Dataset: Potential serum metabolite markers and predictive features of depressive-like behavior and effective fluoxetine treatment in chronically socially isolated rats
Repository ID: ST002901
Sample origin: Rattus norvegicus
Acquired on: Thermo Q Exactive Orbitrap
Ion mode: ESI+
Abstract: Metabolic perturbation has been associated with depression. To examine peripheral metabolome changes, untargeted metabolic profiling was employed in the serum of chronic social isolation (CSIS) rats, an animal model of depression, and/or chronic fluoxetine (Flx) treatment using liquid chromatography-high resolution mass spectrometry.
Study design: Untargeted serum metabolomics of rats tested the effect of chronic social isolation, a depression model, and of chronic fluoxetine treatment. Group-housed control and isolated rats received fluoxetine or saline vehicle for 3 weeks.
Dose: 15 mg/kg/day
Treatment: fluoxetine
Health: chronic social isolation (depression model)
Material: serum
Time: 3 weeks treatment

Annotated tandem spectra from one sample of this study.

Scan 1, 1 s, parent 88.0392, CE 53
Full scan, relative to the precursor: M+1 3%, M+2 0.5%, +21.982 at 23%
strong (>30%): 71.0131 [C3H3O2+ (NH3 lost)]
medium (5-30%): 58.0656 70.0654 88.0395 [C3H6NO2+ precursor]
The ion is C3H6NO2+. (p = 1.00)

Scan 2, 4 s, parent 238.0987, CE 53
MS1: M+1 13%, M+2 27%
strong (>30%): 125.0158 [C7H6Cl+ (C6H11NO lost)]
medium (5-30%): 50.9831 51.9017 89.0390 [C7H5+ (C6H12ClNO lost)] 93.9673 116.0622 128.0628 [C10H8+•] 163.0314 [C10H8Cl+ (C3H9NO lost)] 179.0628 [C11H12Cl+ (C2H5NO lost)] 220.0911 238.0993 [C13H17ClNO+ precursor]
The ion is C13H17ClNO+. Likely class: Benzene and substituted derivatives. (p = 0.99)

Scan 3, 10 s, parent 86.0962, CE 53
strong (>30%): 56.0500 [C3H6N+ (C2H6 lost)] 71.0732 86.0967 [C5H12N+ precursor]
medium (5-30%): 58.0656 [C3H8N+ (C2H4 lost)] 75.8912
The ion is C5H12N+. Likely class: Organonitrogen compounds. (p = 1.00)

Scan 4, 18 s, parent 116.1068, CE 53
strong (>30%): 70.0655 [C4H8N+ (C2H6O lost)] 71.0131 88.0396
medium (5-30%): 91.9523 116.1071 [C6H14NO+ precursor]
The ion is C6H14NO+. (p = 1.00)

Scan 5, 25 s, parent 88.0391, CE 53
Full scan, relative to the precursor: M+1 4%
strong (>30%): 71.0131 [C3H3O2+ (NH3 lost)]
medium (5-30%): 70.0654 88.0396 [C3H6NO2+ precursor]
weak (<5%): 70.0291 [C3H4NO+ (H2O lost)]
The ion is C3H6NO2+. (p = 1.00)

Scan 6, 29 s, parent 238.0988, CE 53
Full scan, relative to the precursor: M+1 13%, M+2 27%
strong (>30%): 125.0157 [C7H6Cl+ (C6H11NO lost)]
medium (5-30%): 58.9776 89.0390 [C7H5+ (C6H12ClNO lost)] 96.8905 107.0593 116.0626 [C9H8+•] 230.8158 238.0996 [C13H17ClNO+ precursor]
The ion is C13H17ClNO+. Likely class: Benzene and substituted derivatives. (p = 0.99)

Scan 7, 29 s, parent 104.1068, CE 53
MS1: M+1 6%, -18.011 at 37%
strong (>30%): 58.0656 [C3H8N+ (C2H6O lost)] 60.0812 [C3H10N+ (C2H4O lost)] 104.1073 [C5H14NO+ precursor]
weak (<5%): 54.9973 84.0160 91.8665
The ion is C5H14NO+. Likely class: Organonitrogen compounds. (p = 1.00)

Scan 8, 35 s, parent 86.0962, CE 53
strong (>30%): 56.0500 [C3H6N+ (C2H6 lost)] 58.0656 [C3H8N+ (C2H4 lost)] 71.0733 86.0968 [C5H12N+ precursor]
The ion is C5H12N+. (p = 1.00)

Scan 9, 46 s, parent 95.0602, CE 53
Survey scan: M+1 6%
strong (>30%): 54.0344 [C3H4N+ (C2H3N lost)]
weak (<5%): 55.0423
The ion is C5H7N2+. (p = 1.00)

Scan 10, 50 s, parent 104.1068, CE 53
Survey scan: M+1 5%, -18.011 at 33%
strong (>30%): 104.1074 [C5H14NO+ precursor]
medium (5-30%): 58.0655 [C3H8N+ (C2H6O lost)] 60.0813 [C3H10N+ (C2H4O lost)] 60.9468
The ion is C5H14NO+. Likely class: Organonitrogen compounds. (p = 1.00)

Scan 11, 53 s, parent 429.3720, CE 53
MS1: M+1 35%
strong (>30%): 67.0546 [C5H7+] 91.0545 [C7H7+] 121.0653 [C8H9O+] 165.0916 [C10H13O2+]
medium (5-30%): 53.0391 [C4H5+] 55.0548 [C4H7+] 57.0704 [C4H9+] 65.0389 [C5H5+] 69.0701 [C5H9+] 71.0858 [C5H11+] 79.0545 [C6H7+] 80.0578 81.0702 [C6H9+] 92.0578 93.0703 [C7H9+] 95.0495 [C6H7O+] 95.0859 [C7H11+] 103.0547 [C8H7+] 105.0703 [C8H9+] 107.0494 [C7H7O+] 107.0860 [C8H11+] 109.1016 [C8H13+] 115.0544 [C9H7+] 119.0860 [C9H11+] 122.0732 [C8H10O+•] 129.0709 [C10H9+] 135.0809 [C9H11O+] 136.0894 137.0966 [C9H13O+] 149.0965 [C10H13O+] 163.1122 [C11H15O+] 164.0837 [C10H12O2+•] 166.0950 177.0916 [C11H13O2+] 191.1072 [C12H15O2+] 205.1228 [C13H17O2+]
Best ion formula, uncertain: C29H49O2+. (p = 0.82)

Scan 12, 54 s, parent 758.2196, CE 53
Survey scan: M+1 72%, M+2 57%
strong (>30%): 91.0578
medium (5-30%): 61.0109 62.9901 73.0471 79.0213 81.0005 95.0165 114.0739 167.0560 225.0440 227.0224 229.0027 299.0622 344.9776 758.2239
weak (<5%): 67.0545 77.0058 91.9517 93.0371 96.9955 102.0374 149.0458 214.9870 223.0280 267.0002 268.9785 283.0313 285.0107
Unknown.

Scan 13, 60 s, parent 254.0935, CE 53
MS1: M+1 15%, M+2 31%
strong (>30%): 67.0546 [C5H7+ (C8H10ClNO2 lost)] 111.0444 [C6H7O2+ (C7H10ClN lost)] 115.0546 [C9H7+ (C4H10ClNO2 lost)] 125.0157 [C7H6Cl+ (C6H11NO2 lost)] 138.9951 [C7H4ClO+ (C6H13NO lost)] 139.0064 141.0704 [C11H9+ (C2H8ClNO2 lost)] 142.0782 [C11H10+•] 177.0472 [C11H10Cl+ (C2H7NO2 lost)] 254.0952 [C13H17ClNO2+ precursor]
medium (5-30%): 51.0234 [C4H3+] 55.0547 [C4H7+ (C9H10ClNO2 lost)] 58.0294 [C2H4NO+ (C11H13ClO lost)] 65.0390 [C5H5+ (C8H12ClNO2 lost)] 75.0232 83.0494 [C5H7O+ (C8H10ClNO lost)] 86.9998 [C4H4Cl+ (C9H13NO2 lost)] 89.0390 [C7H5+ (C6H12ClNO2 lost)] 91.0545 [C7H7+ (C6H10ClNO2 lost)] 91.9516 93.0340 [C6H5O+ (C7H12ClNO lost)] 129.0104 [C6H6ClO+ (C7H11NO lost)] 149.0156 [C9H6Cl+ (C4H11NO2 lost)] 159.0818 [C11H11O+ (C2H6ClNO lost)] 162.0236 [C10H7Cl+•] 169.0770 205.0431 [C12H10ClO+ (CH7NO lost)] 223.0525 [C12H12ClO2+ (CH5N lost)]
weak (<5%): 53.0389 55.0183 69.0701 [C5H9+ (C8H8ClNO2 lost)] 79.0544 [C6H7+ (C7H10ClNO2 lost)] 98.9996 108.0813 [C7H10N+ (C6H7ClO2 lost)] 140.9917 161.8089
Best ion formula, uncertain: C13H17ClNO2+. (p = 0.74)

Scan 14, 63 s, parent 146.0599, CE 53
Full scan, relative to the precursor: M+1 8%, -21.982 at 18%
strong (>30%): 128.0500 [C9H6N+ (H2O lost)] 146.0606 [C9H8NO+ precursor]
medium (5-30%): 55.0548 62.9294 64.9276 91.0547 [C7H7+ (C2HNO lost)] 95.0496 129.0455
weak (<5%): 53.0390 [C4H5+ (C5H3NO lost)] 61.0113 65.0060 77.0395 [C6H5+ (C3H3NO lost)] 91.9517 119.0496 [C8H7O+ (HCN lost)] 122.9700 123.9651
The ion is C9H8NO+. (p = 0.99)

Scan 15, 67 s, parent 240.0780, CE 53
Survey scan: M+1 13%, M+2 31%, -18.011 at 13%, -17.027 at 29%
strong (>30%): 115.0546 [C9H7+ (C3H8ClNO2 lost)] 127.0127 128.0623 [C10H8+•] 141.0704 [C11H9+ (CH6ClNO2 lost)] 142.0784 [C11H10+•] 223.0522 [C12H12ClO2+ (NH3 lost)]
medium (5-30%): 65.0390 [C5H5+ (C7H10ClNO2 lost)] 91.9510 102.0466 116.0628 125.0157 [C7H6Cl+ (C5H9NO2 lost)] 129.0702 [C10H9+ (C2H6ClNO2 lost)] 137.0161 [C8H6Cl+ (C4H9NO2 lost)] 138.9939 149.0157 [C9H6Cl+ (C3H9NO2 lost)] 152.0626 [C12H8+•] 155.0607 162.0235 [C10H7Cl+•] 163.0314 [C10H8Cl+ (C2H7NO2 lost)] 169.0656 [C9H12ClN+•] 170.0733 [C9H13ClN+ (C3H2O2 lost)] 176.9970 177.0474 [C11H10Cl+ (CH5NO2 lost)] 179.0266 [C10H8ClO+ (C2H7NO lost)] 205.0425 [C12H10ClO+ (H2O + NH3 lost)] 240.0787 [C12H15ClNO2+ precursor]
The ion is C12H15ClNO2+. Likely class: Benzene and substituted derivatives. (p = 0.99)

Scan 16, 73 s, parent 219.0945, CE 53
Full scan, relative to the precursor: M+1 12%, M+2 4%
strong (>30%): 56.0500 [C3H6N+ (C9H9NS lost)] 79.0545 [C6H7+ (C6H8N2S lost)] 105.0702 [C8H9+ (C4H6N2S lost)] 164.0533 [C9H10NS+ (C3H5N lost)] 219.0956 [C12H15N2S+ precursor]
medium (5-30%): 95.0494 103.0545 [C8H7+ (C4H8N2S lost)] 105.0449 [C6H5N2+ (C6H10S lost)] 130.0655 [C9H8N+ (C3H7NS lost)] 131.0733 [C9H9N+•]
weak (<5%): 91.0543 [C7H7+ (C5H8N2S lost)]
Likely formula C12H14N2S ([M+H]+, ion C12H15N2S+). Likely class: Benzene and substituted derivatives. (p = 0.96).
Possible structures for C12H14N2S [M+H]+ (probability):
  C#CCNC(=S)Nc1c(C)cccc1C (in silico): 0.13
  something else: 0.87

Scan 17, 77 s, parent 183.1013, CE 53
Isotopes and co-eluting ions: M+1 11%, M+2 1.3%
strong (>30%): 183.1019 [C10H15O3+ precursor]
medium (5-30%): 51.9435 55.0549 [C4H7+ (C6H8O3 lost)] 67.0547 [C5H7+ (C5H8O3 lost)] 68.9975 [C3HO2+ (C7H14O lost)] 79.0543 [C6H7+ (C4H8O3 lost)]
The ion is C10H15O3+. (p = 0.99).
Possible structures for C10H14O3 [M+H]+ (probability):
  4-hydroxy-6-pentylpyran-2-one, CCCCCc1cc(O)cc(=O)o1: 0.17
  4-hydroxy-1-oxaspiro[4.6]undec-3-en-2-one, O=C1C=C(O)C2(CCCCCC2)O1: 0.04
  6-pentylpyran-2,4-dione, CCCCCC1=CC(=O)CC(=O)O1: 0.04
  something else: 0.75

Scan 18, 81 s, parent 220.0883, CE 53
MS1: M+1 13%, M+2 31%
strong (>30%): 125.0157 [C7H6Cl+ (C6H9N lost)] 128.0627 [C10H8+•] 163.0316 [C10H8Cl+ (C3H7N lost)] 220.0891 [C13H15ClN+ precursor]
medium (5-30%): 69.0130 89.0390 [C7H5+ (C6H10ClN lost)] 115.0545 [C9H7+ (C4H8ClN lost)] 117.0089 141.0708 [C11H9+ (C2H6ClN lost)] 149.0160 [C9H6Cl+ (C4H9N lost)] 152.0268 [C8H7ClN+ (C5H8 lost)] 152.0633 153.0702 155.0610 162.0231 [C10H7Cl+•]
The ion is C13H15ClN+. Likely class: Benzene and substituted derivatives. (p = 0.98)
